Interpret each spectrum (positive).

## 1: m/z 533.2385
strong (>30%): 161.060 [C10H9O2+]
medium (5-30%): 95.013 [C5H3O2+] 177.056 187.074 199.111 [C14H15O+] 205.049 [C11H9O4+] 213.090 321.187 367.192 515.229 [C28H35O9+ loss of H2O]
Result: C28H37O10+; most likely C28H36O10 as [M+H]+. No structure assigned. tR 4.5 min.
Ranked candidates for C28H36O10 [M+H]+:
- Nomilinic acid, CC(=O)OC(CC(=O)O)C1(C)C(C(C)(C)O)CC(=O)C2(C)C1CCC1(C)C(c3ccoc3)OC(=O)C3OC312 0.48
- CC(=O)OC(C)(C)C1C(=O)CC2(C)C(CCC3(C)C(c4ccoc4)OC(=O)C4OC432)C1(C)C(O)CC(=O)O 0.06
- CC(=O)OC1CC2C(C)(C)OC(=O)CC(O)C2(C)C2C(O)CC3(C)C(c4ccoc4)OC(=O)C4OC43C12C 0.05
- something else 0.41

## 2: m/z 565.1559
strong (>30%): 283.061 [C16H11O5+] 313.071 [C17H13O6+] 337.071 [C19H13O6+] 415.103 [C21H19O9+] 433.112 [C21H21O10+]
medium (5-30%): 314.074 379.081 397.092 [C21H17O8+] 434.115 565.154 [precursor]
Result: C26H29O14+; most likely C26H28O14 as [M+H]+. No structure assigned. tR 3.9 min.
Ranked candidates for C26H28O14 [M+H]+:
- O=c1cc(-c2ccc(O)cc2)oc2c(C3OC(CO)C(O)C(O)C3OC3OCC(O)C(O)C3O)c(O)cc(O)c12 0.34
- Isovitexin 2''-O-arabinoside, O=c1cc(-c2ccc(O)cc2)oc2cc(O)c(C3OC(CO)C(O)C(O)C3OC3OCC(O)C(O)C3O)c(O)c12 0.13
- something else 0.53

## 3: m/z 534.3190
strong (>30%): 184.073
medium (5-30%): 104.107 [C5H14NO+] 124.998 261.220 [C16H30NaO+] 475.245 [C21H41NaO8P+ loss of C3H9N] 520.338
weak (<5%): 95.084 135.116 146.984 262.228
Result: The ion is C24H50NNaO8P+. Class: Glycerophospholipids. Another ion of the same compound would help confirm this. tR 6.0 min.

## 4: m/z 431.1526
strong (>30%): 345.153 [C14H26NaO8+ loss of C3H2O3] 387.162 [C16H28NaO9+ loss of CO2] 431.152 [precursor]
medium (5-30%): 183.099 [C8H16NaO3+] 346.156 388.167
weak (<5%): 211.094 327.143 369.152 389.166
Result: C17H28NaO11+; most likely C17H28O11 as [M+Na]+. No structure assigned. tR 4.3 min.

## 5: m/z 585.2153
strong (>30%): 541.226 [C24H38NaO12+ loss of CO2] 585.216 [precursor]
medium (5-30%): 379.173 [C18H28NaO7+] 479.225 [C23H36NaO9+] 481.204 [C22H34NaO10+] 499.215 [C22H36NaO11+ loss of C3H2O3] 523.212 542.229
weak (<5%): 397.180 543.233
Result: C25H38NaO14+; most likely C25H38O14 as [M+Na]+. No structure assigned. tR 4.7 min.

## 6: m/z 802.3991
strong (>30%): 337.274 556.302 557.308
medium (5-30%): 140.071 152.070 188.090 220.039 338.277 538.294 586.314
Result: Unknown. tR 6.6 min.

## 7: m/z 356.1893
strong (>30%): 217.159 [C15H21O+]
medium (5-30%): 111.026 [C6H7S+] 111.080 [C7H11O+] 133.101 [C10H13+] 147.080 [C10H11O+] 175.112 [C12H15O+] 215.143 [C15H19O+] 218.162 249.131 [C15H21OS+] 321.151 [C18H25O3S+ loss of H2O + NH3]
Result: The ion is C18H30NO4S+. tR 3.9 min.

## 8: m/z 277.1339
strong (>30%): 142.065 [C10H8N+] 277.134 [precursor]
medium (5-30%): 91.055 [C7H7+] 115.054 [C9H7+] 143.072 [C10H9N+•] 146.059 [C9H8NO+] 160.074 170.060 [C11H8NO+] 172.075 [C11H10NO+] 249.138
Result: The ion is C18H17N2O+. tR 6.7 min.

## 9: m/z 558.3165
strong (>30%): 104.108 [C5H14NO+] 184.073 499.243 [C23H41NaO8P+ loss of C3H9N] 500.246
medium (5-30%): 86.098 134.061 [C8H8NO+] 146.982 [C2H5NaO4P+] 375.251 [C21H36NaO4+] 556.356 558.315 [precursor]
Result: C26H50NNaO8P+; most likely C26H50NO8P as [M+Na]+. No structure assigned. Class: Glycerophospholipids. tR 5.7 min.

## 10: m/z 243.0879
strong (>30%): 172.087 [C10H10N3+ loss of C2HNO2] 198.066 [C11H8N3O+ loss of CH3NO] 216.077 [C11H10N3O2+ loss of HCN] 243.088 [precursor]
medium (5-30%): 130.065 [C9H8N+] 145.076 [C9H9N2+ loss of C3H2N2O2] 170.072 [C10H8N3+ loss of C2H3NO2] 173.090 199.069 200.082 [C11H10N3O+ loss of HNCO]
Result: C12H10N4O2, seen as [M+H]+. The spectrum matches lumichrome, c1(=O)[nH]c(=O)c2nc3cc(C)c(C)cc3nc2[nH]1 (MSI level 2). Belongs to Pteridines and derivatives. tR 4.2 min.

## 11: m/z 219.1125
strong (>30%): 173.107 [C11H13N2+ loss of CH2O2] 201.102 [C12H13N2O+ loss of H2O]
medium (5-30%): 121.076 [C7H9N2+ loss of C5H6O2] 132.081 [C9H10N+ loss of C3H5NO2] 145.076 [C9H9N2+ loss of C3H6O2] 147.092 [C9H11N2+ loss of C3H4O2] 157.076 [C10H9N2+ loss of C2H6O2] 158.084 [C10H10N2+•] 159.091 [C10H11N2+ loss of C2H4O2] 202.106
Result: C12H15N2O2+; most likely C12H14N2O2 as [M+H]+. No structure assigned. tR 4.0 min.
Ranked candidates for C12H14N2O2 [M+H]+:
- [5-[(3,6-dimethylpyrazin-2-yl)methyl]furan-2-yl]methanol, Cc1cnc(C)c(Cc2ccc(CO)o2)n1 0.06
- [5-[(3,5-dimethylpyrazin-2-yl)methyl]furan-2-yl]methanol, Cc1cnc(Cc2ccc(CO)o2)c(C)n1 0.05
- something else 0.89

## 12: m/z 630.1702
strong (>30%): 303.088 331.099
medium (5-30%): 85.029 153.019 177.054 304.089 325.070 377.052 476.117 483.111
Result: Unassigned. tR 4.3 min.

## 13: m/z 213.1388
strong (>30%): 122.084 [C7H10N2+•] 213.139 [precursor]
medium (5-30%): 121.077 [C7H9N2+ loss of C7H8] 123.087
weak (<5%): 107.060 135.091
Result: C14H17N2+; most likely C14H16N2 as [M+H]+. No structure assigned. tR 5.8 min.
Ranked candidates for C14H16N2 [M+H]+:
- 3,5-dimethyl-2-(2-phenylethyl)pyrazine, Cc1cnc(CCc2ccccc2)c(C)n1 0.09
- 2,5-dimethyl-3-(2-phenylethyl)pyrazine, Cc1cnc(C)c(CCc2ccccc2)n1 (in silico) 0.03
- something else 0.88

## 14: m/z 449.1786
strong (>30%): 287.126 [C15H20NaO4+]
medium (5-30%): 288.128 449.178 [precursor]
weak (<5%): 289.131
Result: C21H30NaO9+; most likely C21H30O9 as [M+Na]+. No structure assigned. tR 4.0 min.

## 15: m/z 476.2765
strong (>30%): 335.259 [C21H35O3+]
medium (5-30%): 109.100 [C8H13+] 121.103 131.084 135.118 [C10H15+] 184.073 [C5H15NO4P+] 261.223 285.243 [C17H33O3+] 304.264 [C20H34NO+] 336.263
Result: The ion is C23H43NO7P+. Class: Glycerophospholipids. tR 6.6 min.

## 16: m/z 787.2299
strong (>30%): 317.065 [C16H13O7+] 479.119 [C22H23O12+]
medium (5-30%): 318.069 480.126
weak (<5%): 85.029 641.167
Result: The ion is C34H43O21+. Class: Flavonoids. tR 3.6 min.
Ranked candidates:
- COc1cc(-c2oc3cc(OC4OC(COC5OC(C)C(O)C(O)C5O)C(O)C(O)C4O)cc(O)c3c(=O)c2OC2OC(CO)C(O)C(O)C2O)ccc1O as [M+H]+ 0.12
- COc1cc(-c2oc3cc(OC4OC(CO)C(O)C(O)C4O)cc(O)c3c(=O)c2OC2OC(COC3OC(C)C(O)C(O)C3O)C(O)C(O)C2O)ccc1O as [M+H]+ 0.08
- COc1ccc(-c2oc3cc(OC4OC(CO)C(O)C(O)C4O)cc(O)c3c(=O)c2OC2OC(COC3OC(C)C(O)C(O)C3O)C(O)C(O)C2O)cc1O as [M+H]+ 0.07
- COc1cc(-c2[o+]c3cc(O)cc(OC4OC(CO)C(O)C(O)C4O)c3cc2OC2OC(COC3OC(C)C(O)C(O)C3O)C(O)C(O)C2O)cc(O)c1O as [M]+ 0.07
- something else 0.66

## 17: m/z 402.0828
strong (>30%): 147.044 [C9H7O2+] 279.051 [C13H11O7+]
medium (5-30%): 106.028 [C6H4NO+] 119.048 124.039 [C6H6NO2+] 148.046 177.054 [C10H9O3+] 280.051
weak (<5%): 186.922 237.100
Result: C19H16NO9+; most likely C19H15NO9 as [M+H]+. No structure assigned. Class: Carboxylic acids and derivatives. tR 3.3 min.
Ranked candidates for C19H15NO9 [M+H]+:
- O=C(C=Cc1ccc(O)cc1)OC(C(=O)O)C(OC(=O)c1cccnc1)C(=O)O (in silico) 0.21
- something else 0.79

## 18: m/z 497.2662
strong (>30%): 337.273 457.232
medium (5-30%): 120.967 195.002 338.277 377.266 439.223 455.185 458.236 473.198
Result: Unassigned. tR 6.9 min.

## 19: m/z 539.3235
strong (>30%): 191.070 [C11H11O3+] 539.323 [precursor]
medium (5-30%): 129.138 [C7H17N2+] 147.044 [C9H7O2+] 204.105 248.128 [C14H18NO3+] 275.176 [C16H23N2O2+] 319.203 [C21H25N3+•] 375.237 393.287 [C21H37N4O3+]
Result: C30H43N4O5+; most likely C30H42N4O5 as [M+H]+. No structure assigned. tR 3.8 min.
Ranked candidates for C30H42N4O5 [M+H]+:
- COc1ccc(C=CC(=O)N2CCCCNCCCNC(c3ccc(O)cc3)CC(=O)NCCC2)cc1OC (in silico) 0.13
- something else 0.87

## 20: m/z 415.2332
strong (>30%): 177.127 [C12H17O+] 235.170 [C15H23O2+]
medium (5-30%): 85.029 [C4H5O2+] 107.049 [C7H7O+] 111.080 [C7H11O+] 147.116 [C11H15+] 178.131 217.159 [C15H21O+] 236.172 253.179 [C15H25O3+]
Result: C21H35O8+; most likely C21H34O8 as [M+H]+. No structure assigned. Class: Prenol lipids. tR 3.9 min.

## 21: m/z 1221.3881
strong (>30%): 303.086 [C16H15O6+]
medium (5-30%): 129.055 [C6H9O3+] 147.065 [C6H11O4+] 304.089 345.098 [C18H17O7+] 369.097 [C20H17O7+] 413.124 [C22H21O8+] 431.134 [C22H23O9+] 449.144 [C22H25O10+] 465.139 [C22H25O11+]
Result: The ion is C56H69O30+. Class: Flavonoids. tR 4.3 min.
Ranked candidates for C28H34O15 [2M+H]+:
- Hesperidin, COc1ccc(C2CC(=O)c3c(O)cc(OC4OC(COC5OC(C)C(O)C(O)C5O)C(O)C(O)C4O)cc3O2)cc1O 0.24
- Neohesperidin, COc1ccc(C2CC(=O)c3c(O)cc(OC4OC(CO)C(O)C(O)C4OC4OC(C)C(O)C(O)C4O)cc3O2)cc1O 0.15
- something else 0.61

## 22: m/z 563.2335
strong (>30%): 127.039 [C6H7O3+]
medium (5-30%): 93.068 103.039 [C4H7O3+] 106.030 109.029 [C6H5O2+] 135.116 [C10H15+] 145.051 153.127 [C10H17O+] 213.040 [C9H9O6+] 231.052
Result: C25H39O14+; most likely C25H38O14 as [M+H]+. No structure assigned. Another ion of the same compound would help confirm this. tR 4.8 min.

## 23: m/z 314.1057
strong (>30%): 105.071 [C8H9+] 133.065 [C9H9O+] 161.060 [C10H9O2+]
medium (5-30%): 102.091 [C5H12NO+] 103.053 [C8H7+] 106.075 115.055 [C9H7+] 143.061 162.063 193.086 [C11H13O3+]
Result: The ion is C14H20NO5S+. tR 3.5 min.

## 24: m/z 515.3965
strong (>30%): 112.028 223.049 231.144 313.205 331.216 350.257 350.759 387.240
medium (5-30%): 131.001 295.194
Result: Not annotated. tR 8.5 min.

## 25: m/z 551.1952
strong (>30%): 551.195 [precursor]
medium (5-30%): 407.154 489.195 [C20H34NaO12+ loss of CH2O3] 490.202 491.176 [C21H31O13+ loss of H5NaO2]
weak (<5%): 97.029 [C5H5O2+] 419.158 449.161 461.128 533.178
Result: C21H36NaO15+; most likely C21H36O15 as [M+Na]+. No structure assigned. tR 3.4 min.

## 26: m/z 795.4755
strong (>30%): 569.313 [C33H45O8+] 682.394 [C35H52N7O7+] 795.475 [precursor]
medium (5-30%): 456.224 [C23H30N5O5+] 472.252 [C19H34N7O7+] 541.311 570.312 654.406 [C30H54N8O8+•] 683.399 767.488
Result: C41H63N8O8+; most likely C41H62N8O8 as [M+H]+. No structure assigned. Class: Carboxylic acids and derivatives. tR 6.2 min.
Ranked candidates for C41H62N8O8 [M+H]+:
- CC(C)CC1N=C(O)C(CC(C)C)N=C(O)C(CC(C)C)N=C(O)CN=C(O)CN=C(O)C(Cc2ccccc2)N=C(O)C2CCCN2C(=O)C2CCCN2C1=O 0.20
- CCC(C)C1N=C(O)C(CC(C)C)N=C(O)C(CC(C)C)N=C(O)CN=C(O)CN=C(O)C(Cc2ccccc2)N=C(O)C2CCCN2C(=O)C2CCCN2C1=O (in silico) 0.05
- CCC(C)C1N=C(O)C(CC(C)C)N=C(O)CN=C(O)CN=C(O)C(Cc2ccccc2)N=C(O)C2CCCN2C(=O)C2CCCN2C(=O)C(CC(C)C)N=C1O (in silico) 0.05
- CCC(C)C1N=C(O)CN=C(O)CN=C(O)C(Cc2ccccc2)N=C(O)C2CCCN2C(=O)C2CCCN2C(=O)C(CC(C)C)N=C(O)C(CC(C)C)N=C1O (in silico) 0.03
- something else 0.67

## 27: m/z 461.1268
strong (>30%): 355.136 [C15H24NaO8+] 417.136 [C16H26NaO11+ loss of CO2] 461.126 [precursor]
medium (5-30%): 185.043 255.081 273.095 [C10H18NaO7+] 357.116 [C14H22NaO9+] 375.124 399.125 [C16H24NaO10+ loss of CH2O3] 418.140
Result: C17H26NaO13+; most likely C17H26O13 as [M+Na]+. No structure assigned. tR 3.3 min.

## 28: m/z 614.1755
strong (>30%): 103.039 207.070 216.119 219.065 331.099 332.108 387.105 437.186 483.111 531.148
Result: Unassigned. tR 4.7 min.

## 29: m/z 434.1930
strong (>30%): 104.106 375.117 [C14H25NaO8P+ loss of C3H9N]
medium (5-30%): 109.100 [C8H13+] 146.980 176.991 251.126 [C12H20NaO4+] 331.089 376.122 377.125
weak (<5%): 181.051
Result: C17H34NNaO8P+; most likely C17H34NO8P as [M+Na]+. No structure assigned. Class: Glycerophospholipids. tR 3.8 min.

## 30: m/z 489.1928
strong (>30%): 489.194 [precursor]
medium (5-30%): 327.141 [C14H24NaO7+] 427.195 [C19H32NaO9+ loss of CH2O3] 429.173 [C18H30NaO10+ loss of C2H4O2]
weak (<5%): 185.042 [C6H10NaO5+] 331.081 345.154 [C16H25O8+] 387.165 [C18H27O9+] 428.202 430.173
Result: C20H34NaO12+; most likely C20H34O12 as [M+Na]+. No structure assigned. Class: Saccharolipids. tR 4.4 min.

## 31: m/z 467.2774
strong (>30%): 155.010 [C3H8O5P+] 313.273 [C19H37O3+]
medium (5-30%): 95.087 98.985 [H4O4P+] 239.238 314.276
weak (<5%): 81.071 109.100 136.998 257.246
Result: The ion is C22H44O8P+. Class: Glycerophospholipids. tR 7.2 min.

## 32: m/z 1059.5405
strong (>30%): 153.055 [C8H9O3+] 231.086 [C10H15O6+]
medium (5-30%): 111.044 [C6H7O2+] 154.060 171.065 [C8H11O4+] 213.076 [C10H13O5+] 232.089
weak (<5%): 141.019 [C6H5O4+] 163.059 437.345
Result: The ion is C52H83O22+. Class: Prenol lipids. tR 5.3 min.

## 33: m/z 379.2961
strong (>30%): 147.081 [C10H11O+] 163.075 [C10H11O2+] 175.076 [C11H11O2+] 245.191 [C17H25O+] 273.185 344.258 [C22H34NO2+ loss of H2O + NH3] 361.285 [C22H37N2O2+ loss of H2O]
medium (5-30%): 151.075 [C9H11O2+] 175.112 [C12H15O+] 255.175
Result: C22H39N2O3+; most likely C22H38N2O3 as [M+H]+. No structure assigned. tR 5.5 min.

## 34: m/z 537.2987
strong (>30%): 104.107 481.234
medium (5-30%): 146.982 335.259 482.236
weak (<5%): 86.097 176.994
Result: Unassigned. tR 6.6 min.

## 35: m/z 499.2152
strong (>30%): 499.215 [precursor]
medium (5-30%): 437.214 [C21H34NaO8+ loss of CH2O3] 439.194 [C20H32NaO9+ loss of C2H4O2]
weak (<5%): 185.042 [C6H10NaO5+] 329.085 [C12H18NaO9+] 337.162 [C16H26NaO6+] 355.175 397.184 [C18H30NaO8+] 438.217 440.200
Result: C22H36NaO11+; most likely C22H36O11 as [M+Na]+. No structure assigned. Class: Saccharolipids. tR 4.6 min.
Ranked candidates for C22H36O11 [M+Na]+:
- CC(O)(CC(=O)O)CC(=O)OCC1OC(OC2CC3C(O)CC2(C)C3(C)C)C(O)C(O)C1O 0.21
- something else 0.79

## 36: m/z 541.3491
strong (>30%): 439.295 [C27H39N2O3+] 451.298 [C28H39N2O3+ loss of H10O5] 457.306 [C27H41N2O4+ loss of CH8O4] 458.310 469.308 [C28H41N2O4+ loss of H8O4] 487.319 [C28H43N2O5+ loss of 3 H2O] 523.337 [C28H47N2O7+ loss of H2O] 541.350 [precursor]
medium (5-30%): 440.302 [C24H42NO6+] 505.329 [C28H45N2O6+ loss of 2 H2O]
Result: C28H49N2O8+; most likely C28H48N2O8 as [M+H]+. No structure assigned. tR 5.4 min.

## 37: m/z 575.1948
strong (>30%): 531.206 [C22H36NaO13+ loss of CO2] 575.194 [precursor]
medium (5-30%): 159.065 [C7H11O4+] 360.165 369.156 387.164 469.204 [C21H34NaO10+] 470.208 489.193 [C20H34NaO12+ loss of C3H2O3] 532.206
Result: C23H36NaO15+; most likely C23H36O15 as [M+Na]+. No structure assigned. tR 4.7 min.

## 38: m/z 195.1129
strong (>30%): 123.091 [C7H11N2+ loss of C3H4O2] 149.107 [C9H13N2+ loss of CH2O2]
medium (5-30%): 107.049 [C7H7O+ loss of C3H8N2O] 107.060 [C6H7N2+ loss of C4H8O2] 121.076 [C7H9N2+ loss of C3H6O2] 122.083 [C7H10N2+•] 135.044 [C8H7O2+ loss of C2H8N2] 135.092 [C8H11N2+ loss of C2H4O2] 136.098 150.110
Result: C10H15N2O2+; most likely C10H14N2O2 as [M+H]+. No structure assigned. Class: Diazines. tR 3.6 min.
Ranked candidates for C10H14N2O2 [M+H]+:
- 4-(5,6-dimethylpyrazin-2-yl)butanoic acid, Cc1ncc(CCCC(=O)O)nc1C 0.10
- Cc1cnc(C)c(CCCC(=O)O)n1 (in silico) 0.07
- Cc1cnc(CCCC(=O)O)c(C)n1 (in silico) 0.04
- something else 0.79

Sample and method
Source given for the study: food metagenome
MS platform: maXis
Preparation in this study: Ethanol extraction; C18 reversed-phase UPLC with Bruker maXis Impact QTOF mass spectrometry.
Material: food
Extract: ethanol
Method: C18 RP-UPLC, Bruker maXis Impact QTOF
Project: ONR - Human Diet - QTOF
